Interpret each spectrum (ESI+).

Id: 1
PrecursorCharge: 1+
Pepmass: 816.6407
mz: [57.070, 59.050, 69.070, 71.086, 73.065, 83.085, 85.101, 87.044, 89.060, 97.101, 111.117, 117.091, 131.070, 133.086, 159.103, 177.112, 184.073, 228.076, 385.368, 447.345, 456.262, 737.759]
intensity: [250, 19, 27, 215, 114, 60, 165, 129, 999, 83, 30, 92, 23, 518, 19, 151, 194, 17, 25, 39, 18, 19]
ann: ["C4H9+", null, null, "C5H11+", "C4H9O+", "C6H11+", "C6H13+", "C4H7O2+", "C4H9O2+", "C7H13+", null, "C6H13O2+", null, "C6H13O3+", null, "C8H17O4+", "C9H12O4+•", null, null, null, null, null]
Assignment: Likely formula C42H86O13 ([M+NH4]+, ion C42H90NO13+). Class: Organooxygen compounds. Estimated probability 0.97. Retention 8.8 min.
Structure candidates for C42H86O13 [M+NH4]+, most likely first: CCCCCCCCCCCCCCCCCCOCCOCCOCCOCCOCCOCCOCCOCCOCCOCCOCCOCCO 0.49 | not listed 0.51

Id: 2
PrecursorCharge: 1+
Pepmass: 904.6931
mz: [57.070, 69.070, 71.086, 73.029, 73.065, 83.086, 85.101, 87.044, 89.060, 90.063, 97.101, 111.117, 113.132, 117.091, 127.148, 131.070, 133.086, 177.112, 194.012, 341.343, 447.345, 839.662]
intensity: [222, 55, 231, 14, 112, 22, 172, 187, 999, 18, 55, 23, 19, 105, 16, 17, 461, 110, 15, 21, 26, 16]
ann: ["C4H9+", "C5H9+", "C5H11+", null, "C4H9O+", null, "C6H13+", "C4H7O2+", "C4H9O2+", null, "C7H13+", null, null, "C6H13O2+", null, null, "C6H13O3+", "C8H17O4+", null, null, null, null]
Assignment: Likely formula C46H94O15 ([M+NH4]+, ion C46H98NO15+). Class: Organooxygen compounds. Estimated probability 0.94. Retention 8.8 min.
Structure candidates for C46H94O15 [M+NH4]+, most likely first: CCCCCCCCCCCCCCCCCCOCCOCCOCCOCCOCCOCCOCCOCCOCCOCCOCCOCCOCCOCCO 0.49 | not listed 0.51

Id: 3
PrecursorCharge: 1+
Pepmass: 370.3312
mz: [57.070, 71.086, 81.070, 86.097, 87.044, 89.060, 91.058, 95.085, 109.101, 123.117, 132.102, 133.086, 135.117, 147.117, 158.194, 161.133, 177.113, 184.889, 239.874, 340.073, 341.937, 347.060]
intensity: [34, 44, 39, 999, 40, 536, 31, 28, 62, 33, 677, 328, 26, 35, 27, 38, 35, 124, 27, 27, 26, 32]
ann: ["C4H9+", "C5H11+", "C6H9+", "C5H12N+", null, null, null, "C7H11+", "C8H13+", "C9H15+", "C6H14NO2+", null, "C10H15+", "C11H15+", null, null, null, null, null, null, null, null]
Assignment: C22H43NO3, [M+H]+: Leu-C16:0 or an isomer (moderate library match). CCCCCCCCCCCCCCCC(=O)NC(CC(C)C)C(=O)O The spectrum does not place double bonds or branches. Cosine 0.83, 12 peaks. Retention 8.0 min.

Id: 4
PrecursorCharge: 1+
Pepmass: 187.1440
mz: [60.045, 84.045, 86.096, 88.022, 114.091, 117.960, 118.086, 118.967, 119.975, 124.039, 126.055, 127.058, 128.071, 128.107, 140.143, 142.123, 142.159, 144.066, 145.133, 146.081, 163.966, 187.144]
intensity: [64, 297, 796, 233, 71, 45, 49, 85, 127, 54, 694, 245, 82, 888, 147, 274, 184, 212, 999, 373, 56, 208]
ann: ["C2H6NO+ loss of C7H13NO", "C4H6NO+ loss of C5H13NO", "C5H12N+ loss of C4H7NO2", null, "C6H12NO+ loss of C3H7NO", null, "C5H12NO2+ loss of C4H7N", null, null, null, null, null, "C6H10NO2+ loss of C3H9N", "C7H14NO+ loss of C2H5NO", null, "C8H16NO+ loss of CH3NO", null, null, "C7H17N2O+ loss of C2H2O", null, null, "C9H19N2O2+ precursor"]
Assignment: Likely formula C9H18N2O2 ([M+H]+, ion C9H19N2O2+). Class: Carboxylic acids and derivatives. Estimated probability 0.94. Retention 8.3 min.
Structure candidates for C9H18N2O2 [M+H]+, most likely first: N-(5-acetamidopentyl)acetamide, CC(=O)NCCCCCNC(C)=O 0.23 | not listed 0.77

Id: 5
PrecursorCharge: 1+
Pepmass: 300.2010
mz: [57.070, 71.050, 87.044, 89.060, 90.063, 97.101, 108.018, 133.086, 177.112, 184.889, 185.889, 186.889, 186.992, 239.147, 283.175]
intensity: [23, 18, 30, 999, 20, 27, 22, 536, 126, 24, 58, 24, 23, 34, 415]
ann: [null, null, null, "C4H9O2+ (piece *CCOCCO)", null, null, null, "C6H13O3+ (piece *CCOCCOCCO)", null, null, null, null, null, null, "C12H27O7+ loss of NH3"]
Assignment: [M+NH4]+ of C12H26O7: Hexaethylene glycol, OCCOCCOCCOCCOCCOCCO. Class: Organooxygen compounds. Estimated probability 0.93. Retention 8.3 min.
Structure candidates for C12H26O7 [M+NH4]+, most likely first: Hexaethylene glycol, OCCOCCOCCOCCOCCOCCO 0.93 | not listed 0.07

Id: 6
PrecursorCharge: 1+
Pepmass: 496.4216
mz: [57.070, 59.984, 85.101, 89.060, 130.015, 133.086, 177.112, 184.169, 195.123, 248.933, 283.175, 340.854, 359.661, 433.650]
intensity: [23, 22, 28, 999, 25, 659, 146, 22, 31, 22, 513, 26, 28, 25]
ann: [null, null, null, null, null, null, null, null, null, null, "C12H27O7+", null, null, null]
Assignment: Likely formula C26H54O7 ([M+NH4]+, ion C26H58NO7+). Class: Organooxygen compounds. Estimated probability 0.91. Retention 7.6 min.
Structure candidates for C26H54O7 [M+NH4]+, most likely first: 3,6,9,12,15,18-Hexaoxadotriacontan-1-ol, CCCCCCCCCCCCCCOCCOCCOCCOCCOCCOCCO 0.30 | CCCCCCCCCCCCC(C)OCCOCCOCCOCCOCCOCCO (in silico) 0.07 | not listed 0.63

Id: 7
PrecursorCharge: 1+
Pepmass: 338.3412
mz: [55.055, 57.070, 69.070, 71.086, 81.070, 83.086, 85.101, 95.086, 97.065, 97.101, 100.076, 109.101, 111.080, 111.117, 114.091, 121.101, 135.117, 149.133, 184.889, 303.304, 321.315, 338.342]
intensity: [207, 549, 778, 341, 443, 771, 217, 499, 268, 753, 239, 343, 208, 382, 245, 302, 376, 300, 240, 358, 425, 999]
ann: ["C4H7+", "C4H9+", "C5H9+", "C5H11+", "C6H9+", "C6H11+", "C6H13+", "C7H11+", "C6H9O+", "C7H13+", "C5H10NO+", "C8H13+", "C7H11O+", "C8H15+", "C6H12NO+", "C9H13+", "C10H15+", "C11H17+ loss of C11H27NO", null, "C22H39+ loss of H2O + NH3", "C22H41O+ loss of NH3", "C22H44NO+ precursor"]
Assignment: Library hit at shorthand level: FA 22:1 amide | C22H43NO | [M+H]+. (fatty acid amide). Retention 8.9 min.

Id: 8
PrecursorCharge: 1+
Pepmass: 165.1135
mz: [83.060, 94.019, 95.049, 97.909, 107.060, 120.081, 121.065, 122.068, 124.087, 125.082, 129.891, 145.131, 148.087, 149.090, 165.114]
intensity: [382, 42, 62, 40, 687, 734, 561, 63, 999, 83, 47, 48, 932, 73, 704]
ann: ["C4H7N2+ loss of C4H6N2", null, null, null, "C6H7N2+ loss of C2H6N2", null, null, null, "C6H10N3+ loss of C2H3N", "C5H9N4+ loss of C3H4", null, null, "C8H10N3+ loss of NH3", null, "C8H13N4+ precursor"]
Assignment: Ion formula C8H13N4+; adduct and structure open. Estimated probability 1.00. Retention 9.1 min.

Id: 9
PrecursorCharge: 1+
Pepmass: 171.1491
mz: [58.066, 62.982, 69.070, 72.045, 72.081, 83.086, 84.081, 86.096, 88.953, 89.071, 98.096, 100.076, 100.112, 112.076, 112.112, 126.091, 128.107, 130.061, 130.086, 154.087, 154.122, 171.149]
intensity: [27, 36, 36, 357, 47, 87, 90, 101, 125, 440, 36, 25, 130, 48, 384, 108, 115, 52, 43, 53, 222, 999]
ann: ["C3H8N+ loss of C6H11NO", null, "C5H9+ loss of C4H10N2O", "C3H6NO+ loss of C6H13N", "C4H10N+ loss of C5H9NO", "C6H11+ loss of C3H8N2O", "C5H10N+ loss of C4H9NO", "C5H12N+ loss of C4H7NO", null, "C3H9N2O+ loss of C6H10", "C6H12N+ loss of C3H7NO", "C5H10NO+ loss of C4H9N", "C6H14N+ loss of C3H5NO", "C6H10NO+ loss of C3H9N", "C7H14N+ loss of C2H5NO", "C7H12NO+ loss of C2H7N", "C7H14NO+ loss of C2H5N", null, null, null, "C9H16NO+ loss of NH3", "C9H19N2O+ precursor"]
Assignment: Likely formula C9H18N2O ([M+H]+, ion C9H19N2O+). Estimated probability 0.91. Retention 8.4 min.

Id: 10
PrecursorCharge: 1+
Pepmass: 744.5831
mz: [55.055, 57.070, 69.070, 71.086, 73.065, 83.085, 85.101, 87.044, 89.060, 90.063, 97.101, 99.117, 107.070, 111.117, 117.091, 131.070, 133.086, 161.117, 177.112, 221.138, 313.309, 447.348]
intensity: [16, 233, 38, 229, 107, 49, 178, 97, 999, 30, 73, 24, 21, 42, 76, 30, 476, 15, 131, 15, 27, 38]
ann: [null, "C4H9+", null, "C5H11+", "C4H9O+", "C6H11+", "C6H13+", "C4H7O2+", "C4H9O2+", null, "C7H13+", null, null, "C8H15+", "C6H13O2+", null, "C6H13O3+", null, "C8H17O4+", null, null, null]
Assignment: Likely formula C38H78O12 ([M+NH4]+, ion C38H82NO12+). Class: Organooxygen compounds. Estimated probability 0.99. Retention 8.3 min.
Structure candidates for C38H78O12 [M+NH4]+, most likely first: CCCCCCCCCCCCCCCCOCCOCCOCCOCCOCCOCCOCCOCCOCCOCCOCCO 0.44 | not listed 0.56

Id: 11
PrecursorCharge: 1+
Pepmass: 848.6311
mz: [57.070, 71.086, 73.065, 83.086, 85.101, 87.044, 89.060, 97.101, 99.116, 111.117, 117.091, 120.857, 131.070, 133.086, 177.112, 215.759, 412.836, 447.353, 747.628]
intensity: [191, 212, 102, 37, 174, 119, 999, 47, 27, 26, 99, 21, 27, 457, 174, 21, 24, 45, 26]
ann: ["C4H9+", "C5H11+", "C4H9O+", null, "C6H13+", "C4H7O2+", "C4H9O2+", "C7H13+", null, null, "C6H13O2+", null, null, "C6H13O3+", "C8H17O4+", null, null, null, null]
Assignment: Likely formula C42H86O15 ([M+NH4]+, ion C42H90NO15+). Class: Organooxygen compounds. Estimated probability 0.96. Retention 7.5 min.
Structure candidates for C42H86O15 [M+NH4]+, most likely first: CCCCCCCCCCCCCCOCCOCCOCCOCCOCCOCCOCCOCCOCCOCCOCCOCCOCCOCCO 0.30 | not listed 0.70

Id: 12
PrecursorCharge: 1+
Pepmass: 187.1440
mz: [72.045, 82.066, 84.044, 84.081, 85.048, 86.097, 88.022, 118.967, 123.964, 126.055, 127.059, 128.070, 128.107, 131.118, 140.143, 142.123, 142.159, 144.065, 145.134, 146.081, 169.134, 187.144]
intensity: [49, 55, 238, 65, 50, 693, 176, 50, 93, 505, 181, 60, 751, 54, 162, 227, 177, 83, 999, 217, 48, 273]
ann: ["C3H6NO+ loss of C6H13NO", "C5H8N+ loss of C4H11NO2", "C4H6NO+ loss of C5H13NO", "C5H10N+ loss of C4H9NO2", null, "C5H12N+ loss of C4H7NO2", null, null, null, null, null, "C6H10NO2+ loss of C3H9N", "C7H14NO+ loss of C2H5NO", "C6H15N2O+ loss of C3H4O", null, "C8H16NO+ loss of CH3NO", null, null, "C7H17N2O+ loss of C2H2O", null, "C9H17N2O+ loss of H2O", "C9H19N2O2+ precursor"]
Assignment: Likely formula C9H18N2O2 ([M+H]+, ion C9H19N2O2+). Class: Carboxylic acids and derivatives. Estimated probability 0.94. Retention 8.9 min.
Structure candidates for C9H18N2O2 [M+H]+, most likely first: N-(5-acetamidopentyl)acetamide, CC(=O)NCCCCCNC(C)=O 0.23 | not listed 0.77

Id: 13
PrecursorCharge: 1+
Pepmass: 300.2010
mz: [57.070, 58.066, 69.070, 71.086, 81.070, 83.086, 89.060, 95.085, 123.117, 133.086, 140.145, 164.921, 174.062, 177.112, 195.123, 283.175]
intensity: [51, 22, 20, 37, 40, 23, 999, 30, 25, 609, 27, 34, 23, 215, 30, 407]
ann: ["C4H9+", null, null, null, null, null, "C4H9O2+ (piece *CCOCCO)", null, null, "C6H13O3+ (piece *CCOCCOCCO)", null, null, null, null, null, "C12H27O7+ loss of NH3"]
Assignment: [M+NH4]+ of C12H26O7: Hexaethylene glycol, OCCOCCOCCOCCOCCOCCO. Class: Organooxygen compounds. Estimated probability 0.93. Retention 7.5 min.
Structure candidates for C12H26O7 [M+NH4]+, most likely first: Hexaethylene glycol, OCCOCCOCCOCCOCCOCCO 0.93 | not listed 0.07

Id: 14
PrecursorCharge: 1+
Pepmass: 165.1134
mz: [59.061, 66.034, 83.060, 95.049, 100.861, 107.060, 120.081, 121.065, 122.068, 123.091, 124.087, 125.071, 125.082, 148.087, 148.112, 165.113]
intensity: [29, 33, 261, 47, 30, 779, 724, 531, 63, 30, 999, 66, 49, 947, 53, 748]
ann: [null, null, "C4H7N2+ loss of C4H6N2", null, null, "C6H7N2+ loss of C2H6N2", null, null, null, null, "C6H10N3+ loss of C2H3N", null, "C5H9N4+ loss of C3H4", "C8H10N3+ loss of NH3", null, "C8H13N4+ precursor"]
Assignment: Ion formula C8H13N4+; adduct and structure open. Estimated probability 1.00. Retention 8.6 min.

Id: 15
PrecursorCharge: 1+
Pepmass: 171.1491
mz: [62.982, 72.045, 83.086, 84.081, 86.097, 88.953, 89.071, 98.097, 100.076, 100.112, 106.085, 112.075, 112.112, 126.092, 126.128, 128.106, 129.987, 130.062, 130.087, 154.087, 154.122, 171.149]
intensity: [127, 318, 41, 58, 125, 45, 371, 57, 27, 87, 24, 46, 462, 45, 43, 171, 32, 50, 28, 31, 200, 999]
ann: [null, "C3H6NO+ loss of C6H13N", "C6H11+ loss of C3H8N2O", "C5H10N+ loss of C4H9NO", "C5H12N+ loss of C4H7NO", null, "C3H9N2O+ loss of C6H10", "C6H12N+ loss of C3H7NO", "C5H10NO+ loss of C4H9N", "C6H14N+ loss of C3H5NO", null, "C6H10NO+ loss of C3H9N", "C7H14N+ loss of C2H5NO", "C7H12NO+ loss of C2H7N", "C8H16N+ loss of CH3NO", "C7H14NO+ loss of C2H5N", null, null, null, null, "C9H16NO+ loss of NH3", "C9H19N2O+ precursor"]
Assignment: Likely formula C9H18N2O ([M+H]+, ion C9H19N2O+). Estimated probability 0.83. Retention 8.9 min.

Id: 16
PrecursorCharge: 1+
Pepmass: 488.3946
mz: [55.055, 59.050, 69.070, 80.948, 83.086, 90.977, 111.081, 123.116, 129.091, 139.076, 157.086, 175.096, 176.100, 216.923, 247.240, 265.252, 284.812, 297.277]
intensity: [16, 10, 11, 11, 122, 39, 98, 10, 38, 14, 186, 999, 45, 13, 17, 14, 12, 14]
ann: [null, null, null, null, "C6H11+", null, "C7H11O+", null, null, null, "C8H13O3+", "C8H15O4+", null, null, null, null, null, null]
Assignment: Likely formula C27H50O6 ([M+NH4]+, ion C27H54NO6+). Class: Fatty Acyls. Estimated probability 0.99. Retention 8.4 min.

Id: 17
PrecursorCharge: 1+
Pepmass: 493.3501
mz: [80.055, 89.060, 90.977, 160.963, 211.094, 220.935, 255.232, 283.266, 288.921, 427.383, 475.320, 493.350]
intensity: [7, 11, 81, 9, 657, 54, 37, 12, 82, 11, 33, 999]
ann: [null, null, null, null, "C9H16NaO4+", null, "C16H31O2+", null, null, null, null, "C27H50NaO6+ precursor"]
Assignment: Likely formula C27H50O6 ([M+Na]+, ion C27H50NaO6+). Estimated probability 0.96. Retention 7.8 min.
Structure candidates for C27H50O6 [M+Na]+, most likely first: 12-(8-carboxyoctanoyloxy)octadecanoic acid, CCCCCCC(CCCCCCCCCCC(=O)O)OC(=O)CCCCCCCC(=O)O 0.33 | CCCCCCCCCCCCCCCCC(OC(=O)CCCCCCCC(=O)O)C(=O)O (in silico) 0.03 | not listed 0.64

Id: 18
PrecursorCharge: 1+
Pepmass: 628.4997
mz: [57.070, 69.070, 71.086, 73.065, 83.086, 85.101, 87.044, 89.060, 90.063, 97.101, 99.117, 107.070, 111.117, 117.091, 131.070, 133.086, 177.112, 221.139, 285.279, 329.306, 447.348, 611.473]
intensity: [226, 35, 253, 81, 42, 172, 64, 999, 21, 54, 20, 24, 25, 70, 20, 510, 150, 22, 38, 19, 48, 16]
ann: ["C4H9+", "C5H9+", "C5H11+", "C4H9O+", "C6H11+", "C6H13+", "C4H7O2+", "C4H9O2+", null, "C7H13+", "C7H15+", "C4H11O3+", "C8H15+", "C6H13O2+", "C6H11O3+", "C6H13O3+", "C8H17O4+", "C10H21O5+", "C18H37O2+", "C20H41O3+", null, "C32H67O10+ loss of NH3"]
Assignment: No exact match. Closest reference: Polidocanol, CCCCCCCCCCCCOCCOCCOCCOCCOCCOCCOCCOCCOCCO ([M+NH4]+ 600.4681), shifted by +28.0313 (+C2H4). So [M+NH4]+ of C32H66O10. Most simply C2H4 more (chain two carbons longer, or two methyls), position undetermined. Retention 7.6 min.

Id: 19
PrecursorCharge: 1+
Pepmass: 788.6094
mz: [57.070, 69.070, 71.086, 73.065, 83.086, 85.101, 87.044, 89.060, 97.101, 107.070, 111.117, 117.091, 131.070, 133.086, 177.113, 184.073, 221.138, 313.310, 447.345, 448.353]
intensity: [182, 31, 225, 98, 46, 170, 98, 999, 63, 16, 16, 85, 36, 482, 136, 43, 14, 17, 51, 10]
ann: ["C4H9+", null, "C5H11+", "C4H9O+", "C6H11+", "C6H13+", "C4H7O2+", "C4H9O2+", "C7H13+", null, null, "C6H13O2+", null, "C6H13O3+", "C8H17O4+", null, null, null, null, null]
Assignment: Likely formula C40H82O13 ([M+NH4]+, ion C40H86NO13+). Class: Organooxygen compounds. Estimated probability 0.99. Retention 8.2 min.
Structure candidates for C40H82O13 [M+NH4]+, most likely first: CCCCCCCCCCCCCCCCOCCOCCOCCOCCOCCOCCOCCOCCOCCOCCOCCOCCO 0.30 | not listed 0.70

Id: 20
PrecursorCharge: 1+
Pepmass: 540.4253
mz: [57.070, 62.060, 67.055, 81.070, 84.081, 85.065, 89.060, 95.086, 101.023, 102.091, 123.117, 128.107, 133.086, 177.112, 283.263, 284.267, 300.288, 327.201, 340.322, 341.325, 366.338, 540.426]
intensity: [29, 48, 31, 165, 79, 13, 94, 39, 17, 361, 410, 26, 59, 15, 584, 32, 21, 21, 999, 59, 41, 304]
ann: [null, "C2H8NO+", null, "C6H9+", "C5H10N+", null, null, null, null, "C5H12NO+", "C9H15+", null, null, null, "C18H35O2+", null, null, null, "C21H42NO2+", null, "C23H44NO2+ loss of C8H14O4", "C31H58NO6+ precursor"]
Assignment: Likely formula C31H57NO6 ([M+H]+, ion C31H58NO6+). Class: Fatty Acyls. Estimated probability 0.95. Retention 7.5 min.
Structure candidates for C31H57NO6 [M+H]+, most likely first: CCCCCCCCCCCCCCCC(=O)OCCN1C(C)(C)CC(OC(=O)CCC(=O)O)CC1(C)C (in silico) 0.23 | not listed 0.77

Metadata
Acquired on: Q Exactive
Study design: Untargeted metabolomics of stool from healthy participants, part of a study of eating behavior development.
Run type: blank
Method: C18 RP-UHPLC, Q Exactive, positive mode
Data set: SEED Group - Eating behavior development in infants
Keywords: Metabolomics
MassIVE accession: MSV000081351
